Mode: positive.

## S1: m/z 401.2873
70.0656	27	C4H8N+
84.0810	6	C5H10N+
86.0965	78	C5H12N+
104.9578	4
115.0864	6	C5H11N2O+
116.0707	23	C5H10NO2+
156.1138	6	C7H14N3O+
175.1187	34	C6H15N4O2+
253.1656	27	C12H21N4O2+
268.9597	6
271.1773	9	C12H23N4O3+
273.1216	6
288.2027	100	C12H26N5O3+
401.2885	73	C18H37N6O4+ precursor
Annotation: isoleucylleucylarginine, CCC(C)C(N)C(=O)NC(CC(C)C)C(=O)NC(CCCN=C(N)N)C(=O)O or a close isomer (C18H36N6O4, [M+H]+). Class: Polypeptides. Confidence 0.92. RT 141 s.

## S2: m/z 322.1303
84.0809	18	C5H10N+
97.0108	16	C5H5S+
109.1013	26	C8H13+
119.0854	20	C9H11+
132.0115	24	C4H6NO2S+
137.0958	30	C9H13O+
155.1066	13	C9H15O2+
173.1171	15	C9H17O3+
195.0840	17	C11H15OS+
212.1103	27	C11H18NOS+
213.0953	18	C11H17O2S+
230.1210	17	C11H20NO2S+
240.1049	61	C12H18NO2S+
258.1159	100	C12H20NO3S+
259.0996	78	C12H19O4S+
265.0854	13
276.1266	17	C12H22NO4S+
286.1112	24	C13H20NO4S+
Annotation: Likely formula C13H23NO6S ([M+H]+, ion C13H24NO6S+). Class: Carboxylic acids and derivatives. Confidence 0.99. RT 162 s.

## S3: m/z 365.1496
84.0809	6	C5H10N+
91.0543	12	C7H7+
119.0491	49	C8H7O+
120.0570	39	C8H8O+•
126.0548	4
138.0550	15	C7H8NO2+
145.0285	7	C9H5O2+
146.0362	10	C9H6O2+•
168.0656	4
204.0870	4
219.0810	4
247.0747	4
265.0858	100	C17H13O3+
266.0890	7
291.0649	8	C18H11O4+
347.1374	3
348.1243	4	C21H18NO4+
365.1489	9	C21H21N2O4+ precursor
Annotation: Level 4: C21H20N2O4 | [M+H]+. RT 161 s.

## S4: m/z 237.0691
58.9956	5	C2H3S+
86.9900	7	C3H3OS+
106.0653	11	C7H8N+
133.0761	100	C8H9N2+
134.0598	5	C8H8NO+
176.0528	7	C10H10NS+
191.0634	7	C10H11N2S+
237.0692	52	C11H13N2O2S+ precursor
Annotation: Likely formula C11H12N2O2S ([M+H]+, ion C11H13N2O2S+). Class: Carboxylic acids and derivatives. Confidence 0.84. RT 167 s.
Ranked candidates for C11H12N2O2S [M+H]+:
CNc1ccccc1C1=NC(C(=O)O)CS1 (in silico): 14%
not listed: 86%

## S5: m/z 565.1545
295.0596	61	C17H11O5+
307.0593	38	C18H11O5+
321.0757	18	C19H13O5+
325.0703	80	C18H13O6+
337.0711	41	C19H13O6+
349.0707	62
351.0866	16	C20H15O6+
361.0707	18
379.0811	100
391.0811	52
397.0925	35	C21H17O8+
409.0920	61
427.1032	50	C22H19O9+
433.0924	32	C24H17O8+
451.1035	22	C24H19O9+
469.1140	19	C24H21O10+
481.1105	15
511.1238	24	C26H23O11+
Annotation: Isoschaftoside, C26H28O14, [M+H]+, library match (level 2). SMILES O=c1cc(-c2ccc(O)cc2)oc2c(C3OC(CO)C(O)C(O)C3O)c(O)c(C3OCC(O)C(O)C3O)c(O)c12 Alternative with the same formula: Schaftoside (O=c1cc(-c2ccc(O)cc2)oc2c(C3OCC(O)C(O)C3O)c(O)c(C3OC(CO)C(O)C(O)C3O)c(O)c12). Class: Flavonoids. RT 160 s.

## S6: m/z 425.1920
70.0654	24	C4H8N+
72.0811	8	C4H10N+
84.0808	20	C5H10N+
86.0965	10	C5H12N+
99.0441	12	C5H7O2+
116.0706	51	C5H10NO2+
120.0807	32	C8H10N+
147.0911	17	C9H11N2+
171.0798	11	C12H11O+
198.0915	22	C13H12NO+
213.1241	25	C10H17N2O3+
246.1120	7	C14H16NO3+
263.1385	32	C14H19N2O3+
264.1222	47	C14H18NO4+
341.1497	100	C19H21N2O4+
389.1706	88	C20H25N2O6+
407.1804	10	C20H27N2O7+
425.1914	77	C20H29N2O8+ precursor
Annotation: Likely formula C20H28N2O8 ([M+H]+, ion C20H29N2O8+). Class: Carboxylic acids and derivatives. Confidence 0.93. RT 142 s.
Ranked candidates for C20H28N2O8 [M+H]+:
O=C(CNC(Cc1ccccc1)C(=O)N1CCCC1C(=O)O)C(O)C(O)C(O)CO (in silico): 13%
O=C(O)C1CCCN1C(=O)C(Cc1ccccc1)NCC1(O)OC(CO)C(O)C1O (in silico): 4%
not listed: 83%

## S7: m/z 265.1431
95.0492	36	C6H7O+
105.0699	28	C8H9+
111.0441	28	C6H7O2+
119.0856	60	C9H11+
121.0648	30	C8H9O+
135.0804	77	C9H11O+
147.0804	35	C10H11O+
159.0806	36	C11H11O+
159.1169	39	C12H15+
161.0961	43	C11H13O+
165.0911	40	C10H13O2+
175.0755	100	C11H11O2+
175.1115	45	C12H15O+
187.1118	44	C13H15O+
201.1274	38	C14H17O+
203.1067	40	C13H15O2+
247.1328	37	C15H19O3+
265.1431	51	C15H21O4+ precursor
Annotation: Composition C15H21O4+; not identified further. Confidence 1.00. RT 145 s.

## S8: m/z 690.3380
70.0655	30	C4H8N+
116.0709	15	C5H10NO2+
212.0740	3
213.1233	100	C10H17N2O3+
248.0960	4
301.1212	4
329.1166	4
Annotation: Composition C30H52N5O11S+; not identified further. Confidence 0.91. RT 153 s.

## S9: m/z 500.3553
70.0654	27	C4H8N+
72.0810	27	C4H10N+
84.0440	3	C4H6NO+
86.0965	77	C5H12N+
112.0869	5	C5H10N3+
113.0711	11	C5H9N2O+
115.0868	5	C5H11N2O+
173.0924	4	C7H13N2O3+
185.1038	11	C7H13N4O2+
211.1568	5
253.1659	75	C12H21N4O2+
257.1615	4	C11H21N4O3+
270.1925	19	C12H24N5O2+
288.2034	16	C12H26N5O3+
339.8984	3
370.2441	6	C17H32N5O4+
387.2721	20	C17H35N6O4+
500.3555	100	C23H46N7O5+ precursor
Annotation: Likely formula C23H45N7O5 ([M+H]+, ion C23H46N7O5+). Confidence 0.92. RT 156 s.

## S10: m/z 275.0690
58.9955	3
76.0218	51	C2H6NS+
84.0445	11	C4H6NO+
130.0499	100	C5H8NO3+
159.0918	5
170.0269	8	C7H8NO2S+
172.0603	20	C7H10NO4+
187.0538	3
229.0639	3
233.0590	4	C8H13N2O4S+
257.0587	4
Annotation: Composition C10H15N2O5S+; not identified further. Class: Carboxylic acids and derivatives. Confidence 0.99. RT 160 s.

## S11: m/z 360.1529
70.0653	6	C4H8N+
86.0965	17	C5H12N+
116.0704	3	C5H10NO2+
130.0654	3	C9H8N+
183.1124	6	C9H15N2O2+
201.1236	5	C9H17N2O3+
272.1366	43	C13H19N3NaO2+
273.1210	5	C13H18N2NaO3+
360.1529	100	C16H23N3NaO5+ precursor
Annotation: Composition C16H23N3NaO5+; not identified further. This ion alone may not settle the call. Confidence 0.92. RT 164 s.

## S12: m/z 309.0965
69.0340	3
84.0811	7
97.0284	6	C5H5O2+
145.0287	27	C9H5O2+
163.1227	5
177.0548	100	C10H9O3+
300.8286	4
Annotation: Composition C15H17O7+; not identified further. Class: Cinnamic acids and derivatives. Confidence 0.99. RT 152 s.

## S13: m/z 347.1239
70.0655	3
84.0810	9	C5H10N+
195.0918	6	C13H11N2+
211.0866	29	C13H11N2O+
222.0789	4
223.0881	3
239.0810	23	C14H11N2O2+
241.0616	4	C13H9N2O3+
247.0868	4
265.0972	10	C16H13N2O2+
275.0804	12	C17H11N2O2+
283.1068	16	C16H15N2O3+
293.0913	23	C17H13N2O3+
301.1175	41	C16H17N2O4+
311.1021	61	C17H15N2O4+
329.1133	100	C17H17N2O5+
330.1169	8
347.1239	96	C17H19N2O6+ precursor
Annotation: Likely formula C17H18N2O6 ([M+H]+, ion C17H19N2O6+). Class: Harmala alkaloids. Confidence 0.99. RT 133 s.
Ranked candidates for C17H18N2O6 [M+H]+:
O=C(O)c1cc2c([nH]c3ccccc32)c(C(O)CC(O)C(O)CO)n1 (in silico): 13%
O=C(O)C(O)CC(O)C(O)C(O)c1nccc2c1[nH]c1ccccc12 (in silico): 4%
not listed: 83%

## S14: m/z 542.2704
86.0963	100	C5H12N+
166.0865	12	C9H12NO2+
169.1347	20
187.1430	21
200.0912	12	C9H14NO4+
218.1026	11	C9H16NO5+
221.1276	45	C12H17N2O2+
251.1384	33	C13H19N2O3+
265.1545	57	C14H21N2O3+
269.1501	11	C13H21N2O4+
279.1353	11
279.1700	43	C15H23N2O3+
293.1490	36	C15H21N2O4+
295.1648	51	C15H23N2O4+
297.1433	12
313.1751	27	C15H25N2O5+
331.1866	13	C15H27N2O6+
458.2307	31	C24H32N3O6+
Annotation: Likely formula C25H39N3O10 ([M+H]+, ion C25H40N3O10+). Class: Carboxylic acids and derivatives. Confidence 0.93. RT 165 s.
Ranked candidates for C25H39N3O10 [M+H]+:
CC(C)CC(NC(=O)C(NCC(=O)C(O)C(O)C(O)CO)C(C)O)C(=O)NC(Cc1ccccc1)C(=O)O (in silico): 16%
CCC(C)C(NC(=O)C(NCC(=O)C(O)C(O)C(O)CO)C(C)O)C(=O)NC(Cc1ccccc1)C(=O)O (in silico): 3%
not listed: 81%

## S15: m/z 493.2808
72.0811	5	C4H10N+
84.0808	34	C5H10N+
98.0964	59	C6H12N+
100.0757	44	C5H10NO+
112.1120	29	C7H14N+
119.0492	9	C8H7O+
129.1387	12	C7H17N2+
151.0388	8	C8H7O3+
155.1179	52	C8H15N2O+
169.1341	16	C9H17N2O+
214.1918	18	C11H24N3O+
229.2026	11	C11H25N4O+
251.0704	61	C16H11O3+
265.0855	33	C17H13O3+
322.1436	12	C20H20NO3+
348.1224	17	C21H18NO4+
476.2584	4
493.2812	100	C28H37N4O4+ precursor
Annotation: Likely formula C28H36N4O4 ([M+H]+, ion C28H37N4O4+). Confidence 0.98. RT 146 s.
Ranked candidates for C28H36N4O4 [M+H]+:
O=C1C2c3cc(ccc3OC2c2ccc(O)cc2)C2CC(O)=NCCCN1CCCCNCCCN2: 28%
O=C1CC2NCCCNCCCCN(CCCN1)C(=O)C=Cc1ccc(O)c(c1)Oc1ccc2cc1: 17%
O=C1CC2NCCCCNCCCN(CCCN1)C(=O)C1c3cc2ccc3OC1c1ccc(O)cc1: 5%
O=C1CC2NCCCNCCCCN(CCCN1)C(=O)C1c3c(cccc32)OC1c1ccc(O)cc1: 4%
not listed: 46%

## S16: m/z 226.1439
67.0546	11	C5H7+
69.0703	10	C5H9+
76.0396	34	C2H6NO2+
81.0700	17	C6H9+
107.0854	9	C8H11+
109.1012	100	C8H13+
123.1168	38	C9H15+
133.1012	5	C10H13+
151.1118	11	C10H15O+
158.0813	7	C7H12NO3+
170.0813	8	C8H12NO3+
180.1383	21	C11H18NO+
208.1335	5	C12H18NO2+
226.1421	12	C12H20NO3+ precursor
Annotation: Composition C12H20NO3+; not identified further. Confidence 1.00. RT 166 s.

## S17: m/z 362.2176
60.0812	20	C3H10N+
67.0546	2
85.0285	51	C4H5O2+
95.0855	46	C7H11+
109.1012	5	C8H13+
121.1014	2
137.0961	27	C9H13O+
139.0751	11	C8H11O2+
144.1018	6	C7H14NO2+
155.1066	14	C9H15O2+
165.0911	51	C10H13O2+
183.1012	12	C10H15O3+
201.1120	14	C10H17O4+
239.1278	30
285.1320	2
288.1797	2
362.2172	100	C17H32NO7+ precursor
Annotation: Lipid CAR 10:1;O3 (C17H31NO7, [M+H]+); chains and positions are not fixed. Confidence 0.98. RT 134 s.

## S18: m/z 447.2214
70.0653	3	C4H8N+
72.0810	3	C4H10N+
84.0811	3	C5H10N+
86.0967	3	C5H12N+
91.9112	2
130.0860	2
138.0530	13	C5H9NNaO2+
154.0483	2
170.8312	1
183.1135	2
207.1111	12	C9H16N2NaO2+
235.1053	11	C10H16N2NaO3+
253.1156	18	C10H18N2NaO4+
294.7765	2
322.2680	2
350.1692	45	C15H25N3NaO5+
351.1703	2
447.2212	100	C20H32N4NaO6+ precursor
Annotation: Likely formula C20H32N4O6 ([M+Na]+, ion C20H32N4NaO6+). Class: Polypeptides. Confidence 0.94. RT 135 s.

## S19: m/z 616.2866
72.0812	8	C4H10N+
84.0810	21	C5H10N+
111.0441	8	C6H7O2+
147.0441	97	C9H7O2+
150.0915	80	C9H12NO+
163.0390	45	C9H7O3+
180.1018	91	C10H14NO2+
198.1120	29	C10H16NO3+
204.1019	67	C12H14NO2+
216.1232	36	C10H18NO4+
220.0972	100	C12H14NO3+
275.1747	10	C16H23N2O2+
289.1551	20	C16H21N2O3+
291.1698	20	C16H23N2O3+
386.2078	8	C21H28N3O4+
400.2238	10	C22H30N3O4+
532.2457	20	C30H34N3O6+
562.2535	18	C31H36N3O7+
Annotation: Likely formula C31H41N3O10 ([M+H]+, ion C31H42N3O10+). Confidence 0.92. RT 167 s.
Ranked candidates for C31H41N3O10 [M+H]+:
O=C(C=Cc1ccc(O)cc1)NCCCN(CCCCNCC(=O)C(O)C(O)C(O)CO)C(=O)C=Cc1ccc(O)c(O)c1 (in silico): 12%
not listed: 88%

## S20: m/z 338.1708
84.0808	4
149.1075	7	C9H13N2+
178.1224	4
191.1179	100	C11H15N2O+
192.1209	4
233.1293	3
236.1393	3
254.1501	15	C12H20N3O3+
278.1498	10	C14H20N3O3+
296.1595	18	C14H22N3O4+
320.1604	4	C16H22N3O4+
Annotation: Composition C16H24N3O5+; not identified further. Class: Carboxylic acids and derivatives. Confidence 0.94. RT 163 s.

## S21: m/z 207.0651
91.0542	40	C7H7+
119.0492	82	C8H7O+
147.0440	73	C9H7O2+
157.0397	4
175.0390	100	C10H7O3+
179.0702	6	C10H11O3+
192.0417	7
207.0652	35	C11H11O4+ precursor
Annotation: Composition C11H11O4+; not identified further. Class: Cinnamic acids and derivatives. Confidence 1.00. RT 157 s.

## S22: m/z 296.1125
84.0809	5	C5H10N+
85.0287	25	C4H5O2+
120.0808	100	C8H10N+
131.0339	4	C5H7O4+
131.0493	5	C9H7O+
158.8963	3
166.0865	39	C9H12NO2+
196.2022	4
219.8517	3
289.2608	3
Annotation: Likely formula C14H17NO6 ([M+H]+, ion C14H18NO6+). Confidence 0.98. RT 155 s.
Ranked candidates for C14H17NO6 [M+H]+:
O=C(CCC(O)C(=O)O)NC(Cc1ccccc1)C(=O)O (in silico): 20%
2-[[(1R)-1-carboxy-2-phenylethyl]amino]pentanedioic acid, O=C(O)CCC(NC(Cc1ccccc1)C(=O)O)C(=O)O: 3%
not listed: 77%

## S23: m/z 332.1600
70.0655	100	C4H8N+
84.0809	10	C5H10N+
120.0806	24	C8H10N+
132.0807	48	C9H10N+
201.1387	18	C13H17N2+
229.1340	10	C14H17N2O+
235.1077	14	C12H15N2O3+
257.1299	4
332.1615	11	C17H22N3O4+ precursor
Annotation: Formula C17H21N3O4 ([M+H]+), rings plus double bonds: 9. No structure assigned. RT 137 s.

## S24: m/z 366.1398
84.0808	3
98.0600	3
126.0550	18	C6H8NO2+
138.0550	100	C7H8NO2+
144.0655	8	C6H10NO3+
168.0655	27	C8H10NO3+
186.0761	9	C8H12NO4+
204.0869	8	C8H14NO5+
Annotation: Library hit: Gal.beta.1-4GlcNAc; C14H25NO11; [M+H-H2O]+; CC(=O)NC1C(O)OC(CO)C(OC2OC(CO)C(O)C(O)C2O)C1O. Ambiguous: Glycan Lacto-N-biose (CC(=O)NC1C(O)OC(CO)C(O)C1OC1OC(CO)C(O)C(O)C1O) fits too. Belongs to Organic oxygen compounds / Organooxygen compounds. RT 149 s.

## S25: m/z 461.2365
54.9519	5
70.0657	13	C4H8N+
84.0807	10	C5H10N+
86.0966	13	C5H12N+
138.0523	9	C5H9NNaO2+
167.1685	7
267.1299	9	C8H19N4O6+
364.1846	27	C16H27N3NaO5+
426.8939	7
461.2372	100	C21H34N4NaO6+ precursor
Annotation: Likely formula C21H34N4O6 ([M+Na]+, ion C21H34N4NaO6+). Confidence 0.95. RT 152 s.

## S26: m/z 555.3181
70.0655	6	C4H8N+
84.0810	9	C5H10N+
98.0965	17	C6H12N+
112.1121	78	C7H14N+
129.1386	100	C7H17N2+
151.0753	19	C9H11O2+
155.1177	22	C8H15N2O+
163.0391	54	C9H7O3+
191.0702	94	C11H11O3+
220.0965	23	C12H14NO3+
247.1438	8	C14H19N2O2+
248.1275	56	C14H18NO3+
319.2009	36	C18H27N2O3+
374.4467	7
376.2260	8
391.2328	10	C20H31N4O4+
393.2848	12	C21H37N4O3+
555.3177	45	C30H43N4O6+ precursor
Annotation: Likely formula C30H42N4O6 ([M+H]+, ion C30H43N4O6+). Confidence 0.94. RT 152 s.

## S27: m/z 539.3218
84.0810	12	C5H10N+
98.0965	17	C6H12N+
112.1121	70	C7H14N+
129.1386	98	C7H17N2+
147.0440	80	C9H7O2+
151.0755	11	C9H11O2+
155.1182	20	C8H15N2O+
191.0702	100	C11H11O3+
204.1020	22	C12H14NO2+
229.2021	7	C11H25N4O+
247.1441	22	C14H19N2O2+
248.1279	53	C14H18NO3+
275.1743	11
319.2018	33	C18H27N2O3+
360.2276	10	C20H30N3O3+
375.2374	18
393.2870	15	C21H37N4O3+
539.3223	65	C30H43N4O5+ precursor
Annotation: Likely formula C30H42N4O5 ([M+H]+, ion C30H43N4O5+). Confidence 0.97. RT 160 s.
Ranked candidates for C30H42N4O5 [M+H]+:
COc1ccc(C=CC(=O)N2CCCCNCCCNC(c3ccc(O)cc3)CC(=O)NCCC2)cc1OC (in silico): 13%
not listed: 87%

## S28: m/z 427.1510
70.0654	7	C4H8N+
86.0963	6	C5H12N+
139.0234	2
186.0196	3
189.0874	2
246.1100	3	C12H17NNaO3+
264.1205	52	C12H19NNaO4+
265.1246	2
297.1202	2
298.1078	24	C12H21NNaO4S+
339.1354	5	C14H24N2NaO4S+
427.1504	100	C17H28N2NaO7S+ precursor
Annotation: Likely formula C17H28N2O7S ([M+Na]+, ion C17H28N2NaO7S+). Confidence 0.94. RT 167 s.
Ranked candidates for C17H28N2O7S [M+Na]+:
CCCC1C(=O)NC(C(=O)SCC(NC(C)=O)C(=O)O)(C(O)C(C)C)C1O: 27%
CCOC1C(C)C(=O)NC1(C(=O)SCC(NC(C)=O)C(=O)O)C(O)C(C)C: 5%
not listed: 68%

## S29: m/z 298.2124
62.0690	3
69.0702	4	C5H9+
70.0651	5	C4H8N+
83.0609	3
84.0810	4	C5H10N+
86.0962	4	C5H12N+
95.0604	13	C5H7N2+
110.0713	84	C5H8N3+
156.0768	27	C6H10N3O2+
218.1544	7	C14H20NO+
252.2066	37	C14H26N3O+
298.2121	100	C15H28N3O3+ precursor
Annotation: Likely formula C15H27N3O3 ([M+H]+, ion C15H28N3O3+). Class: Carboxylic acids and derivatives. Confidence 0.74. RT 151 s.

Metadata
Organism: Mus musculus
Mass spectrometer: Q Exactive
Run details: strain: C57BL/6N; method: C18 reverse phase, positive mode, Q Exactive; time: day 62; material: feces; setting: normal light:dark cycle; latitude and longitude as deposited: 40.10 N, 107.25 W; treatment: heat-killed Mycobacterium vaccae immunization (vs vehicle); social defeat: SD
Title: ONR Primary - Stool
Tags: GNPS, stool, sleep, metabolomics
Accession: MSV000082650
